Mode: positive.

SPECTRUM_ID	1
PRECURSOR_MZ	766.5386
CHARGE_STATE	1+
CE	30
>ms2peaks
  55.055: 6 "C4H7+"
  67.055: 31 "C5H7+"
  69.071: 30 "C5H9+"
  79.055: 25 "C6H7+"
  81.071: 30 "C6H9+"
  83.087: 26 "C6H11+"
  91.055: 23 "C7H7+"
  93.071: 19 "C7H9+"
  95.086: 42 "C7H11+"
  97.102: 20 "C7H13+"
  105.071: 15 "C8H9+"
  107.086: 15 "C8H11+"
  109.102: 16 "C8H13+"
  111.118: 7 "C8H15+"
  117.070: 10 "C9H9+"
  119.086: 17 "C9H11+"
  121.102: 25 "C9H13+"
  123.118: 8 "C9H15+"
  131.086: 9 "C10H11+"
  133.101: 17 "C10H13+"
  135.117: 23 "C10H15+"
  147.117: 9 "C11H15+"
  149.133: 10 "C11H17+"
  157.103: 9
  161.133: 10 "C12H17+"
  203.180: 17 "C15H23+"
  240.137: 7 "C9H23NO4P+"
  265.252: 16 "C18H33O+"
  265.701: 6
  330.278: 9
  339.290: 100 "C21H39O3+"
  340.293: 18
  583.854: 6
  624.512: 7 "C37H71NO4P+"
  625.519: 58
  626.521: 24
END
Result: phosphatidylethanolamine; PE 38:5; C43H76NO8P; [M+H]+. Retention time: 33.8 min.

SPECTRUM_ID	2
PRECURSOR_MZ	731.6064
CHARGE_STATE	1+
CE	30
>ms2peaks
  86.097: 8 "C5H12N+"
  125.001: 4
  184.074: 100 "C5H15NO4P+"
  185.077: 5
END
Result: Lipid: SM 36:1;O2 (C41H83N2O6P, [M+H]+). Retention time: 34.7 min.

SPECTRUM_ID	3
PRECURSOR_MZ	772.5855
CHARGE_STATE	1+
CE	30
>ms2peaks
  86.097: 5 "C5H12N+"
  184.074: 100 "C5H15NO4P+"
  185.077: 4
END
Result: Ion formula C43H83NO8P+; adduct and structure open. Likely class: Glycerophospholipids. Retention time: 34.1 min.

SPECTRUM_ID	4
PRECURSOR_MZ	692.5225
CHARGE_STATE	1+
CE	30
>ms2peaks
  57.071: 29 "C4H9+"
  71.086: 30 "C5H11+"
  81.071: 22 "C6H9+"
  83.086: 26 "C6H11+"
  95.086: 48 "C7H11+"
  109.101: 23 "C8H13+"
  111.925: 18
  180.176: 21 "C12H22N+"
  243.917: 24
  424.340: 22
  551.505: 100 "C35H67O4+"
  552.509: 50
END
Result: Lipid: PE 32:0 (C37H74NO8P, [M+H]+). Retention time: 34.6 min.

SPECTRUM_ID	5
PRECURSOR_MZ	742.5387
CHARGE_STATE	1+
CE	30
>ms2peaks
  55.055: 5 "C4H7+"
  57.071: 5 "C4H9+"
  67.055: 26 "C5H7+"
  69.071: 18 "C5H9+"
  79.055: 6 "C6H7+"
  81.071: 38 "C6H9+"
  83.086: 18 "C6H11+"
  91.055: 3
  93.071: 10 "C7H9+"
  95.086: 38 "C7H11+"
  97.102: 14 "C7H13+"
  105.071: 4
  107.086: 10 "C8H11+"
  109.102: 21 "C8H13+"
  111.117: 7 "C8H15+"
  121.102: 17 "C9H13+"
  123.117: 12 "C9H15+"
  133.102: 5 "C10H13+"
  135.117: 16 "C10H15+"
  137.132: 5 "C10H17+"
  147.117: 4
  149.133: 9 "C11H17+"
  151.149: 4
  153.128: 4
  161.133: 5 "C12H17+"
  163.149: 5 "C12H19+"
  247.242: 5 "C18H31+"
  263.236: 10
  265.253: 12 "C18H33O+"
  306.279: 7
  308.295: 3
  337.275: 4 "C21H37O3+"
  339.290: 5 "C21H39O3+"
  601.520: 100 "C39H69O4+"
  602.523: 48
END
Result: PE 36:3, C41H76NO8P, [M+H]+; phosphatidylethanolamine by its class-specific fragments. Retention time: 34.1 min.

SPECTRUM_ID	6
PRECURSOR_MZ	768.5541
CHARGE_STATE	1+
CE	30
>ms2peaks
  69.070: 25 "C5H9+"
  78.034: 22 "C5H4N+"
  81.070: 53 "C6H9+"
  83.086: 24 "C6H11+"
  95.086: 62 "C7H11+"
  107.086: 45 "C8H11+"
  109.102: 40 "C8H13+"
  121.102: 32 "C9H13+"
  123.116: 23 "C9H15+"
  339.291: 100 "C21H39O3+"
  340.290: 24
  545.988: 25
  627.532: 58
  628.539: 39
END
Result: Ion C43H79NO8P+, likely [M+H]+ of C43H78NO8P; structure open. Likely class: Glycerophospholipids. Retention time: 34.9 min.

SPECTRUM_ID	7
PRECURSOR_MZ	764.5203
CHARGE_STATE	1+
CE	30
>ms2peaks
  69.071: 5 "C5H9+"
  81.071: 10 "C6H9+"
  95.086: 9 "C7H11+"
  109.102: 7 "C8H13+"
  120.967: 78
  121.102: 4
  135.118: 4
  145.998: 4
  164.009: 100 "C2H8NNaO4P+"
  265.253: 4 "C18H33O+"
  439.222: 3
  441.237: 4
  601.520: 25
  602.524: 13
  623.501: 48 "C39H68NaO4+"
  624.504: 17
  721.477: 10
END
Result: Ion C41H76NNaO8P+, likely [M+Na]+ of C41H76NO8P; structure open. Likely class: Glycerophospholipids. Retention time: 34.0 min.

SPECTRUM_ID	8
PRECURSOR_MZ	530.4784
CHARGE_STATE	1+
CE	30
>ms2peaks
  57.071: 19 "C4H9+"
  71.086: 21 "C5H11+"
  81.070: 9 "C6H9+"
  85.102: 14 "C6H13+"
  89.957: 6
  95.086: 15 "C7H11+"
  109.102: 11 "C8H13+"
  124.969: 8
  170.048: 7
  211.205: 8 "C14H27O+"
  229.216: 8 "C14H29O2+"
  257.213: 14
  285.243: 100 "C17H33O3+"
  286.246: 12
  310.783: 7
  313.272: 9
  449.229: 8
  495.441: 16
  513.376: 15
END
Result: Fragments are those of a diacylglycerol. Mass fits DG 14:0_14:0, C31H60O5, as [M+NH4]+. Retention time: 34.2 min.

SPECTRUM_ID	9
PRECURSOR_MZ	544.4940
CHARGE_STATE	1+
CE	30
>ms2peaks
  57.071: 18 "C4H9+"
  71.086: 19 "C5H11+"
  81.071: 21 "C6H9+"
  95.086: 37 "C7H11+"
  109.102: 38 "C8H13+"
  123.118: 20 "C9H15+"
  124.154: 15
  188.001: 15
  271.228: 29 "C16H31O3+"
  285.169: 16
  285.242: 71 "C17H33O3+"
  299.259: 100 "C18H35O3+"
  300.263: 17
  313.275: 26 "C19H37O3+"
  341.892: 15
  342.107: 17
  384.123: 16
  418.046: 19
  497.543: 16
  509.457: 18 "C32H61O4+"
  527.391: 33
END
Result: [M+NH4]+ of DG 29:0, C32H62O5 (rule-based lipid annotation). Retention time: 35.0 min.

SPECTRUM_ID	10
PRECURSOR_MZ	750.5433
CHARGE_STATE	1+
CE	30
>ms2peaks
  67.055: 55 "C5H7+"
  75.936: 42
  79.055: 61 "C6H7+"
  81.071: 73 "C6H9+"
  85.083: 50
  93.071: 50
  95.086: 78 "C7H11+"
  184.074: 100 "C5H15NO4P+"
  251.102: 52
  251.798: 57
  351.220: 66 "C23H29NO2+•"
  361.276: 82 "C26H35N+•"
  364.868: 51
  485.165: 56
  504.468: 52
END
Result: Best ion formula, uncertain: C43H77NO7P+. Retention time: 34.9 min.

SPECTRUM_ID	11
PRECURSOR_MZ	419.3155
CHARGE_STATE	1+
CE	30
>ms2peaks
  57.071: 20 "C4H9+"
  71.086: 73 "C5H11+"
  85.102: 37 "C6H13+"
  97.065: 25 "C6H9O+"
  123.080: 27 "C8H11O+"
  149.024: 100 "C8H5O3+"
  285.115: 18
  390.970: 17
END
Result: Ion formula C26H43O4+; adduct and structure open. Likely class: Benzene and substituted derivatives. Retention time: 34.3 min.

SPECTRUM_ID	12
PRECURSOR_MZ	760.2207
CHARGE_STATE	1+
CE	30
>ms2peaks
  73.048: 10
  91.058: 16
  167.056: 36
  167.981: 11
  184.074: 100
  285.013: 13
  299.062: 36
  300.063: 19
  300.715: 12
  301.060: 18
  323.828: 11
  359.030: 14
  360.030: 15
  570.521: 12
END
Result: No confident match or formula. Retention time: 33.8 min.

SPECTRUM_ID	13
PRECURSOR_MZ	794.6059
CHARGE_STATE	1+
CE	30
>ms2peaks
  68.070: 5
  107.102: 5
  171.118: 7 "C13H15+"
  184.074: 100 "C5H15NO4P+"
  205.046: 5
END
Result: Lipid: PC O-38:5 (C46H84NO7P, [M+H]+). Retention time: 34.6 min.

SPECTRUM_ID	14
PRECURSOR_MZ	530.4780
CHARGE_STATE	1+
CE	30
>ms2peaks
  50.945: 11
  54.921: 13
  57.071: 28 "C4H9+"
  69.071: 16 "C5H9+"
  71.086: 15 "C5H11+"
  81.071: 22 "C6H9+"
  95.086: 18 "C7H11+"
  109.102: 27 "C8H13+"
  121.005: 13
  123.118: 21
  285.243: 100 "C17H33O3+"
  286.245: 27
  287.041: 15
  495.443: 30 "C31H59O4+"
  513.376: 26
END
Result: DG 14:0_14:0, C31H60O5, [M+NH4]+; diacylglycerol by its class-specific fragments. Retention time: 33.9 min.

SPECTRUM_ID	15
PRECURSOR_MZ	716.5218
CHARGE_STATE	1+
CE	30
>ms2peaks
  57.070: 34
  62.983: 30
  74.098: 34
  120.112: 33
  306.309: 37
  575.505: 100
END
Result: Not annotated. Retention time: 33.9 min.

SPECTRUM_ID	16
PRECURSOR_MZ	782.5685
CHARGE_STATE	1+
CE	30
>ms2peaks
  67.055: 4
  71.086: 6 "C5H11+"
  86.097: 25 "C5H12N+"
  95.086: 4
  146.982: 100 "C2H5NaO4P+"
  577.523: 16 "C40H67NO+•"
  578.522: 9
  599.501: 31
  600.505: 12
  723.493: 8
END
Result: [M+Na]+ of PC 34:1, C42H82NO8P. Retention time: 34.6 min.

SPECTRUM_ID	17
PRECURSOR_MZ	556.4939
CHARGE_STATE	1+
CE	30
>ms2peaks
  55.055: 4
  57.034: 5 "C3H5O+"
  57.071: 21 "C4H9+"
  67.055: 5 "C5H7+"
  69.071: 10 "C5H9+"
  71.086: 18 "C5H11+"
  81.071: 16 "C6H9+"
  83.086: 15 "C6H11+"
  85.102: 9 "C6H13+"
  93.070: 3
  95.086: 22 "C7H11+"
  97.102: 12 "C7H13+"
  107.086: 4 "C8H11+"
  109.102: 14 "C8H13+"
  111.081: 11 "C7H11O+"
  111.117: 5 "C8H15+"
  121.102: 18 "C9H13+"
  123.117: 8 "C9H15+"
  135.117: 10 "C10H15+"
  137.133: 8 "C10H17+"
  149.133: 8 "C11H17+"
  209.190: 3
  211.207: 12 "C14H27O+"
  219.211: 10 "C16H27+"
  229.216: 5 "C14H29O2+"
  237.222: 8 "C16H29O+"
  283.228: 12 "C17H31O3+"
  285.243: 100 "C17H33O3+"
  286.246: 18
  299.258: 6
  311.259: 42 "C19H35O3+"
  312.262: 5
  313.273: 31
  314.277: 6
  521.458: 34 "C33H61O4+"
  522.460: 12
END
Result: Level 3: DG 14:0_16:1 | C33H62O5 | [M+NH4]+. Retention time: 35.0 min.

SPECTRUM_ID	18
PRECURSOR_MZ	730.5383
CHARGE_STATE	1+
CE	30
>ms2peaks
  67.055: 6 "C5H7+"
  69.071: 8 "C5H9+"
  81.071: 14 "C6H9+"
  83.086: 10 "C6H11+"
  86.097: 7 "C5H12N+"
  95.086: 16 "C7H11+"
  97.102: 9 "C7H13+"
  109.102: 10 "C8H13+"
  111.118: 5 "C8H15+"
  121.102: 5 "C9H13+"
  123.117: 4 "C9H15+"
  125.000: 4
  135.118: 8 "C10H15+"
  184.074: 100 "C5H15NO4P+"
  251.237: 6 "C17H31O+"
  265.253: 4
  426.654: 3
  589.520: 45 "C38H69O4+"
  590.522: 23
END
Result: Ion formula C40H77NO8P+; adduct and structure open. Likely class: Glycerophospholipids. Retention time: 34.4 min.

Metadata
Study organism: Reticulitermes speratus
Acquired on: Q Exactive
Run details: tissue: King food; isolate: KF_MT552; organism: Reticulitermes speratus
Accession: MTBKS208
